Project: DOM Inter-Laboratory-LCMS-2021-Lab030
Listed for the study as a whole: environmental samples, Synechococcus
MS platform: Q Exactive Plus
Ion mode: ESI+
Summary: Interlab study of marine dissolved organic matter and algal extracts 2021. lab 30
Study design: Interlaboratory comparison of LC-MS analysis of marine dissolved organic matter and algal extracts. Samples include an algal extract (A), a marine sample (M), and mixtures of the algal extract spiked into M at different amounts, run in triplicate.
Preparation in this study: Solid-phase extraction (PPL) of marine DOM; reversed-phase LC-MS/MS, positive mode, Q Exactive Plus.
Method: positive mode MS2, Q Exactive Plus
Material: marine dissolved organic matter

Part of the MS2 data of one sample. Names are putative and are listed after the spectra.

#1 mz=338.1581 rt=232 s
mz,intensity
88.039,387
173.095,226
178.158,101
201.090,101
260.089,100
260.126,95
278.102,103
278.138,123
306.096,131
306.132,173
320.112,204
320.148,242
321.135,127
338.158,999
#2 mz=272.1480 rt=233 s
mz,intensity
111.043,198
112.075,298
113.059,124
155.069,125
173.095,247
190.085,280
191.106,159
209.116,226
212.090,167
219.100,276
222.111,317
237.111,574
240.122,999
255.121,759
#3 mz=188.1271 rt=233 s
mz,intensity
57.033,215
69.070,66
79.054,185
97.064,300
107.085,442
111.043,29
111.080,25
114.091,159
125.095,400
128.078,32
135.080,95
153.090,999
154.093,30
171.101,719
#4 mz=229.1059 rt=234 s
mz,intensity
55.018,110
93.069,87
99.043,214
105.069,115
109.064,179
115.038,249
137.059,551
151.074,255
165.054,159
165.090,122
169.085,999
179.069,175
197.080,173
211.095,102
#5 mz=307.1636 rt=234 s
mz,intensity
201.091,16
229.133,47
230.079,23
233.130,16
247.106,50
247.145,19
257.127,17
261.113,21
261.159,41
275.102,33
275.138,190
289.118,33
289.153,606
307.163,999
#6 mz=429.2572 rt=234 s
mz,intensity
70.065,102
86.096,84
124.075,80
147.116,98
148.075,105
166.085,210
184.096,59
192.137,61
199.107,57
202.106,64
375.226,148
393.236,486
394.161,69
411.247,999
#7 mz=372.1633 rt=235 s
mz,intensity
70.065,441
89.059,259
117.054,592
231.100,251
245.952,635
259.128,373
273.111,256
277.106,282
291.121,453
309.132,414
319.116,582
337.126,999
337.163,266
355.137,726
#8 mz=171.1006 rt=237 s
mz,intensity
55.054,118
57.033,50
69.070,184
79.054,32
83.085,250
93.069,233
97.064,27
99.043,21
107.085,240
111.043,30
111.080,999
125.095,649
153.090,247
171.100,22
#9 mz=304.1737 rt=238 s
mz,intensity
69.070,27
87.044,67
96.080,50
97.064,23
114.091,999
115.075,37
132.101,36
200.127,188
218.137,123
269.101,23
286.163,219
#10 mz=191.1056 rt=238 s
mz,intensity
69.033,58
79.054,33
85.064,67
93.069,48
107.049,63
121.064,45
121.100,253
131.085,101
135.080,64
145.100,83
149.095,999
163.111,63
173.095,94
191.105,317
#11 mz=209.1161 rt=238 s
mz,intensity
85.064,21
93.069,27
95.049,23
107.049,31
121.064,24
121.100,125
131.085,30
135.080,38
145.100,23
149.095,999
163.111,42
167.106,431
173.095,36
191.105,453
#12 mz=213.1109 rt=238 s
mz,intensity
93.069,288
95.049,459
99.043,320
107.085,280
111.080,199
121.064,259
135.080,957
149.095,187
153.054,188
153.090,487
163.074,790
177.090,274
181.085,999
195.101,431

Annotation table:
1 (338.1581): Composition C17H24NO6+; not identified further.
Assigned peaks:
  338.158 C17H24NO6+ (precursor)
  320.148 C17H22NO5+ loss of H2O
  306.132 C16H20NO5+ loss of CH4O
  278.138 C15H20NO4+ loss of C2H4O2
  260.126 C15H18NO3+ loss of C2H6O3
  260.089 C14H14NO4+ loss of C3H10O2
  201.090 C13H13O2+ loss of C4H11NO4
  178.158 C12H20N+ loss of C5H4O6
  173.095 C12H13O+ loss of C5H11NO5
  88.039 C3H6NO2+
2 (272.1480): Composition C13H22NO5+; not identified further.
Assigned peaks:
  255.121 C13H19O5+ loss of NH3
  240.122 C12H18NO4+ loss of CH4O
  237.111 C13H17O4+ loss of H2O + NH3
  222.111 C12H16NO3+ loss of CH6O2
  219.100 C13H15O3+ loss of 2 H2O + NH3
  212.090 C10H14NO4+ loss of C3H8O
  209.116 C12H17O3+ loss of CH5NO2
  191.106 C12H15O2+ loss of CH7NO3
  190.085 C11H12NO2+ loss of C2H10O3
  173.095 C12H13O+ loss of CH9NO4
  155.069 C8H11O3+ loss of C5H11NO2
  113.059 C6H9O2+ loss of C7H13NO3
  111.043 C6H7O2+ loss of C7H15NO3
3 (188.1271): Composition C9H18NO3+; not identified further.
Assigned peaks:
  171.101 C9H15O3+ loss of NH3
  153.090 C9H13O2+ loss of H2O + NH3
  135.080 C9H11O+ loss of 2 H2O + NH3
  125.095 C8H13O+ loss of CH5NO2
  107.085 C8H11+ loss of CH7NO3
  97.064 C6H9O+ loss of C3H9NO2
  79.054 C6H7+ loss of C3H11NO3
  69.070 C5H9+ loss of C4H9NO3
  57.033 C3H5O+ loss of C6H13NO2
4 (229.1059): Likely formula C11H16O5 ([M+H]+, ion C11H17O5+).
Assigned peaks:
  211.095 C11H15O4+ loss of H2O
  197.080 C10H13O4+ loss of CH4O
  179.069 C10H11O3+ loss of CH6O2
  169.085 C9H13O3+ loss of C2H4O2
  165.090 C10H13O2+ loss of CH2O2 + H2O
  165.054 C9H9O3+ loss of C2H8O2
  151.074 C9H11O2+ loss of C2H6O3
  137.059 C8H9O2+ loss of C3H8O3
  115.038 C5H7O3+ loss of C6H10O2
  109.064 C7H9O+ loss of C4H8O4
  105.069 C8H9+ loss of C3H8O5
  99.043 C5H7O2+ loss of C6H10O3
  93.069 C7H9+ loss of C4H8O5
  55.018 C3H3O+ loss of C8H14O4
5 (307.1636): Likely formula C16H22N2O4 ([M+H]+, ion C16H23N2O4+).
Assigned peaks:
  307.163 C16H23N2O4+ (precursor)
  289.153 C16H21N2O3+ loss of H2O
  275.138 C15H19N2O3+ loss of CH4O
  261.159 C15H21N2O2+ loss of CH2O2
  247.106 C13H15N2O3+ loss of C3H8O
  229.133 C14H17N2O+ loss of C2H6O3
6 (429.2572): Likely formula C21H36N2O7 ([M+H]+, ion C21H37N2O7+).
Assigned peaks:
  411.247 C21H35N2O6+ loss of H2O
  393.236 C21H33N2O5+ loss of 2 H2O
  375.226 C21H31N2O4+ loss of 3 H2O
  202.106 C9H16NO4+
  199.107 C9H15N2O3+
  192.137 C12H18NO+
  184.096 C9H14NO3+
  166.085 C9H12NO2+
  148.075 C9H10NO+
  147.116 C11H15+
  124.075 C7H10NO+
  86.096 C5H12N+
  70.065 C4H8N+
7 (372.1633): Composition C17H26NO8+; not identified further.
Assigned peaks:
  355.137 C17H23O8+ loss of NH3
  337.126 C17H21O7+ loss of H2O + NH3
  319.116 C17H19O6+ loss of 2 H2O + NH3
  309.132 C16H21O6+ loss of CH5NO2
  291.121 C16H19O5+ loss of CH7NO3
  277.106 C15H17O5+ loss of C2H9NO3
  273.111 C16H17O4+ loss of CH9NO4
  231.100 C14H15O3+ loss of C3H11NO5
  117.054 C5H9O3+
  89.059 C4H9O2+
8 (171.1006): Composition C9H15O3+; not identified further.
Assigned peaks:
  171.100 C9H15O3+ (precursor)
  153.090 C9H13O2+ loss of H2O
  125.095 C8H13O+ loss of CH2O2
  111.080 C7H11O+ loss of C2H4O2
  107.085 C8H11+ loss of CH2O2 + H2O
  93.069 C7H9+ loss of C2H6O3
  83.085 C6H11+ loss of C3H4O3
  69.070 C5H9+ loss of C4H6O3
  57.033 C3H5O+ loss of C6H10O2
  55.054 C4H7+ loss of C5H8O3
9 (304.1737): Likely formula C14H25NO6 ([M+H]+, ion C14H26NO6+). Class: Fatty Acyls.
Assigned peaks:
  286.163 C14H24NO5+ loss of H2O
  218.137 C10H20NO4+ loss of C4H6O2
  200.127 C10H18NO3+ loss of C4H8O3
  114.091 C6H12NO+ loss of C8H14O5
  96.080 C6H10N+
  87.044 C4H7O2+
10 (191.1056): Composition C12H15O2+; not identified further.
Assigned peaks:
  191.105 C12H15O2+ (precursor)
  173.095 C12H13O+ loss of H2O
  163.111 C11H15O+ loss of CO
  149.095 C10H13O+ loss of C2H2O
  145.100 C11H13+ loss of CH2O2
  135.080 C9H11O+ loss of C3H4O
  131.085 C10H11+ loss of C2H4O2
  121.100 C9H13+ loss of C3H2O2
  121.064 C8H9O+ loss of C4H6O
  107.049 C7H7O+ loss of C5H8O
  93.069 C7H9+ loss of C5H6O2
  85.064 C5H9O+ loss of C7H6O
  69.033 C4H5O+ loss of C8H10O
11 (209.1161): Composition C12H17O3+; not identified further.
Assigned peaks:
  191.105 C12H15O2+ loss of H2O
  167.106 C10H15O2+ loss of C2H2O
  163.111 C11H15O+ loss of CH2O2
  149.095 C10H13O+ loss of C2H4O2
  121.100 C9H13+ loss of C3H4O3
12 (213.1109): Composition C11H17O4+; not identified further.
Assigned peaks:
  181.085 C10H13O3+ loss of CH4O
  177.090 C11H13O2+ loss of 2 H2O
  163.074 C10H11O2+ loss of CH6O2
  153.090 C9H13O2+ loss of C2H4O2
  153.054 C8H9O3+ loss of C3H8O
  149.095 C10H13O+ loss of CH2O2 + H2O
  135.080 C9H11O+ loss of C2H6O3
  121.064 C8H9O+ loss of C3H8O3
  111.080 C7H11O+ loss of C4H6O3
  107.085 C8H11+ loss of C3H6O4
  99.043 C5H7O2+ loss of C6H10O2
  95.049 C6H7O+ loss of C5H10O3
  93.069 C7H9+ loss of C4H8O4
